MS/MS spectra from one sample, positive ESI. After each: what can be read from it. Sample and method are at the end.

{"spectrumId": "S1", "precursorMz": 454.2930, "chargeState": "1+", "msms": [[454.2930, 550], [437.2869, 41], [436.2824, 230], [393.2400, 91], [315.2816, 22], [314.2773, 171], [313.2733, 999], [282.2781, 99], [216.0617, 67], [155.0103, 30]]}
Lipid: LPE 16:0 (C21H44NO7P, [M+H]+). The spectrum gives chain length, not branching or attachment site. Observed at 5.9 min.
Annotated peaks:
- m/z 454.2930 C21H45NO7P+ (precursor)
- m/z 436.2824 C21H43NO6P+ loss of H2O
- m/z 393.2400 C19H38O6P+ loss of C2H7NO
- m/z 313.2733 C19H37O3+ loss of C2H8NO4P
- m/z 282.2781 C18H36NO+ loss of C3H9O6P
- m/z 216.0617 C5H15NO6P+

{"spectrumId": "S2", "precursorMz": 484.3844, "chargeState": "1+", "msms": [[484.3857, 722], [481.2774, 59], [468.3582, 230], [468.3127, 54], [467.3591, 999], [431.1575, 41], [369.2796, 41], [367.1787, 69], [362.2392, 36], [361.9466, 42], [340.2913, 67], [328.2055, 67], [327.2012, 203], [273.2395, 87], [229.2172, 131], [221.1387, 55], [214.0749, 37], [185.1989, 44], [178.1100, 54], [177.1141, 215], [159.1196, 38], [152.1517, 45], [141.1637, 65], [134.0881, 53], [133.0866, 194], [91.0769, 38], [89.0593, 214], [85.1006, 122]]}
Ion formula C24H54NO8+; adduct and structure open. Observed at 5.9 min.
Annotated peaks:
- m/z 484.3857 C24H54NO8+ (precursor)
- m/z 467.3591 C24H51O8+ loss of NH3
- m/z 327.2012 C14H31O8+ loss of C10H23N
- m/z 221.1387 C10H21O5+
- m/z 177.1141 C11H15NO+•
- m/z 141.1637 C10H21+
- m/z 133.0866 C6H13O3+
- m/z 89.0593 C4H9O2+
- m/z 85.1006 C6H13+

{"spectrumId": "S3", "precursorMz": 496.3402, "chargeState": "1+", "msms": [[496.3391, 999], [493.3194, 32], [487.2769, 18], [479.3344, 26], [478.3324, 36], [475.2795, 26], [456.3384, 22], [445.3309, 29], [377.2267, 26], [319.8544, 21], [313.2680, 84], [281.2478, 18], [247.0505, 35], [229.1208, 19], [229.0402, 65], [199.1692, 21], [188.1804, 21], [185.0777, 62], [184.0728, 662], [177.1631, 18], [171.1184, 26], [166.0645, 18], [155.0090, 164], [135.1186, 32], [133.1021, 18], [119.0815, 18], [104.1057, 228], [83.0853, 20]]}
Fragments are those of a lysophosphatidylcholine. Mass fits LPC 16:0, C24H50NO7P, as [M+H]+. Branching and the place of the chain on the backbone are not determined. Observed at 5.9 min.
Annotated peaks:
- m/z 496.3391 C24H51NO7P+ (precursor)
- m/z 184.0728 C5H15NO4P+

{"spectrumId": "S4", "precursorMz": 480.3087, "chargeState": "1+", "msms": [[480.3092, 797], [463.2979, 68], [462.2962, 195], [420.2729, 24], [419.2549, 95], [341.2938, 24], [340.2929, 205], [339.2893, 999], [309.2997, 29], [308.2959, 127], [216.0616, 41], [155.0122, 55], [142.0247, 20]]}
Fragments are those of a lysophosphatidylethanolamine. Mass fits LPE 18:1, C23H46NO7P, as [M+H]+. Observed at 6.0 min.
Annotated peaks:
- m/z 480.3092 C23H47NO7P+ (precursor)
- m/z 462.2962 C23H45NO6P+ loss of H2O
- m/z 419.2549 C21H40O6P+ loss of C2H7NO
- m/z 339.2893 C21H39O3+ loss of C2H8NO4P
- m/z 308.2959 C20H38NO+ loss of C3H9O6P
- m/z 216.0616 C5H15NO6P+

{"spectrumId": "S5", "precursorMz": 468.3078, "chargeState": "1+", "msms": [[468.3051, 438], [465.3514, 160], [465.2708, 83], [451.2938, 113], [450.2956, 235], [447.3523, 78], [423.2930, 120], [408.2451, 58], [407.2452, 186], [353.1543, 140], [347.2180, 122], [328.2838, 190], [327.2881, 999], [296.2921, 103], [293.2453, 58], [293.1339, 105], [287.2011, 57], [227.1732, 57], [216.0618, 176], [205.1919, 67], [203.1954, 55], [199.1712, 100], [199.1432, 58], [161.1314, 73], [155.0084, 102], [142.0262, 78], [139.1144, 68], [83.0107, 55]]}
Lipid: LPE 17:0 (C22H46NO7P, [M+H]+). Branching and the place of the chain on the backbone are not determined. Observed at 6.1 min.
Annotated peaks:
- m/z 468.3051 C22H47NO7P+ (precursor)
- m/z 450.2956 C22H45NO6P+ loss of H2O
- m/z 328.2838 C19H38NO3+ loss of C3H9O4P
- m/z 327.2881 C20H39O3+ loss of C2H8NO4P
- m/z 293.2453 C19H33O2+ loss of C3H14NO5P
- m/z 287.2011 C19H27O2+ loss of C3H20NO5P
- m/z 216.0618 C5H15NO6P+
- m/z 161.1314 C12H17+
- m/z 142.0262 C2H9NO4P+

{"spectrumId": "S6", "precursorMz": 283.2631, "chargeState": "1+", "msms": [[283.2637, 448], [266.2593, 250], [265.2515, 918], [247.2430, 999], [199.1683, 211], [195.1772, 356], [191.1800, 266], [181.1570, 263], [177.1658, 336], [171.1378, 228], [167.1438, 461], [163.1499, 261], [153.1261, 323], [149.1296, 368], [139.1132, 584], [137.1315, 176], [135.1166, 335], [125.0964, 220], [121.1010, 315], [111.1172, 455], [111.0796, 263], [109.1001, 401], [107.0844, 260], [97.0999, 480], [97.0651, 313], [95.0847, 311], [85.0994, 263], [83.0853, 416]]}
Ion formula C18H35O2+; adduct and structure open. Observed at 6.5 min.
Annotated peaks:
- m/z 283.2637 C18H35O2+ (precursor)
- m/z 265.2515 C18H33O+ loss of H2O
- m/z 247.2430 C18H31+ loss of 2 H2O
- m/z 199.1683 C12H23O2+ loss of C6H12
- m/z 171.1378 C10H19O2+ loss of C8H16
- m/z 153.1261 C10H17O+ loss of C8H18O
- m/z 137.1315 C10H17+ loss of C8H18O2
- m/z 135.1166 C10H15+ loss of C8H20O2
- m/z 125.0964 C8H13O+ loss of C10H22O
- m/z 121.1010 C9H13+ loss of C9H22O2
- m/z 111.1172 C8H15+ loss of C10H20O2
- m/z 111.0796 C7H11O+ loss of C11H24O
- m/z 109.1001 C8H13+ loss of C10H22O2
- m/z 107.0844 C8H11+ loss of C10H24O2
- m/z 97.0651 C6H9O+ loss of C12H26O
- m/z 95.0847 C7H11+ loss of C11H24O2
- m/z 83.0853 C6H11+

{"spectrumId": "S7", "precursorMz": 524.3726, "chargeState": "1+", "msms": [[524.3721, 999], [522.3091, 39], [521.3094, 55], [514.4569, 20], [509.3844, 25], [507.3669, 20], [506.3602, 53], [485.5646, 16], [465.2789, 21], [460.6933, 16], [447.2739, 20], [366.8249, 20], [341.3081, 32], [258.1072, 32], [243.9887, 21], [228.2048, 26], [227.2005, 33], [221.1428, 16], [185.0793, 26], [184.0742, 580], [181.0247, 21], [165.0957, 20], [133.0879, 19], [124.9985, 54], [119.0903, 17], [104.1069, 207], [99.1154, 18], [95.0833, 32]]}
[M+H]+ of LPC 18:0, C26H54NO7P (rule-based lipid annotation). Observed at 6.5 min.
Annotated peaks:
- m/z 524.3721 C26H55NO7P+ (precursor)
- m/z 506.3602 C26H53NO6P+ loss of H2O
- m/z 227.2005 C14H27O2+
- m/z 184.0742 C12H10NO+
- m/z 104.1069 C5H14NO+

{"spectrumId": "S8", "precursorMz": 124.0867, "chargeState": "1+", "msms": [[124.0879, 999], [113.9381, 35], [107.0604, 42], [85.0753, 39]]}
Likely formula C6H9N3 ([M+H]+, ion C6H10N3+). Observed at 6.7 min.
Ranked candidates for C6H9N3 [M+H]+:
- benzene-1,3,5-triamine, Nc1cc(N)cc(N)c1 (0.30)
- benzene-1,2,4-triamine, Nc1ccc(N)c(N)c1 (0.15)
- not listed (0.55)
Annotated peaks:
- m/z 124.0879 C6H10N3+ (precursor)
- m/z 107.0604 C6H7N2+ loss of NH3
- m/z 85.0753 C4H9N2+ loss of C2HN

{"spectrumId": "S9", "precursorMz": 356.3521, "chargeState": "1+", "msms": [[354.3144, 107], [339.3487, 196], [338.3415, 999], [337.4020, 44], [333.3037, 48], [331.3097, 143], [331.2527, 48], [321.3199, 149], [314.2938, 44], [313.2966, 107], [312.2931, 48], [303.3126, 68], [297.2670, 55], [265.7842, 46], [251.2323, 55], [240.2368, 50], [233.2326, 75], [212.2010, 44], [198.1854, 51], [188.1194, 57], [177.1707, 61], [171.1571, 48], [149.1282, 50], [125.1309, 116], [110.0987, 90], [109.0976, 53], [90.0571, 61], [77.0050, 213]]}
Ion formula C22H46NO2+; adduct and structure open. Observed at 7.1 min.
Annotated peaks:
- m/z 338.3415 C22H44NO+ loss of H2O
- m/z 212.2010 C13H26NO+ loss of C9H20O
- m/z 198.1854 C12H24NO+ loss of C10H22O

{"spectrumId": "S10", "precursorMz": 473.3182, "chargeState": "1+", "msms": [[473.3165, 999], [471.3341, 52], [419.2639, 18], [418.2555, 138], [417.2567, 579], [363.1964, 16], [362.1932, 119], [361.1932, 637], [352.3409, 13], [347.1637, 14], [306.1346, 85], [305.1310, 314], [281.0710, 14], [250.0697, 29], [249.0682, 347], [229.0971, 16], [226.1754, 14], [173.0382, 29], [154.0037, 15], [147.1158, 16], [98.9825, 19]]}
Likely formula C29H45O3P ([M+H]+, ion C29H46O3P+). Class: Benzene and substituted derivatives. Observed at 8.4 min.
Ranked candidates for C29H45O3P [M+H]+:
- CC(C)(C)c1ccc(OP(C)(=O)Oc2ccc(C(C)(C)C)cc2C(C)(C)C)c(C(C)(C)C)c1 (0.25)
- bis(2,4-ditert-butylphenyl) methyl phosphite, COP(Oc1ccc(C(C)(C)C)cc1C(C)(C)C)Oc1ccc(C(C)(C)C)cc1C(C)(C)C (0.14)
- Cc1cc(C(C)(C)C)c(OP(O)Oc2ccc(C(C)(C)C)cc2C(C)(C)C)c(C(C)(C)C)c1 (0.11)
- not listed (0.50)
Annotated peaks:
- m/z 473.3165 C29H46O3P+ (precursor)
- m/z 417.2567 C25H38O3P+ loss of C4H8
- m/z 361.1932 C21H30O3P+ loss of C8H16
- m/z 305.1310 C17H22O3P+ loss of C12H24

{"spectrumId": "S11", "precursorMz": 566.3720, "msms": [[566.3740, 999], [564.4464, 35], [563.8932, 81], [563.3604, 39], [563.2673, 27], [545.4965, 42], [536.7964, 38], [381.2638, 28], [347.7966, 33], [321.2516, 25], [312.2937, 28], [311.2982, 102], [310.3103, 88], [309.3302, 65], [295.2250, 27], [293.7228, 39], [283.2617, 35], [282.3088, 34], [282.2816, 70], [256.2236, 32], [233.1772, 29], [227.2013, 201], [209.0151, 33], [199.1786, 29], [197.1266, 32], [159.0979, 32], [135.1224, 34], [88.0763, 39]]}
No confident match or formula. Observed at 8.6 min.

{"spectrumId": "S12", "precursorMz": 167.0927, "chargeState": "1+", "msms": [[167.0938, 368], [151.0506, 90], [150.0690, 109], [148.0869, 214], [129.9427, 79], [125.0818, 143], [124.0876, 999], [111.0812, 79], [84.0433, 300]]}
Ion formula C7H11N4O+; adduct and structure open. Observed at 8.8 min.
Annotated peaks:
- m/z 167.0938 C7H11N4O+ (precursor)
- m/z 125.0818 C5H9N4+ loss of C2H2O
- m/z 124.0876 C6H10N3+ loss of HNCO

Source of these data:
Species: Homo sapiens
Mass spectrometer: maXis impact HD
Extract: 90% ethanol-water
Material: stool (fecal swab)
Method: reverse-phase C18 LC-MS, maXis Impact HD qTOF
Title: American Gut Phase 1 - Metabolomics
Tags: human, stool, fecal, metabolome
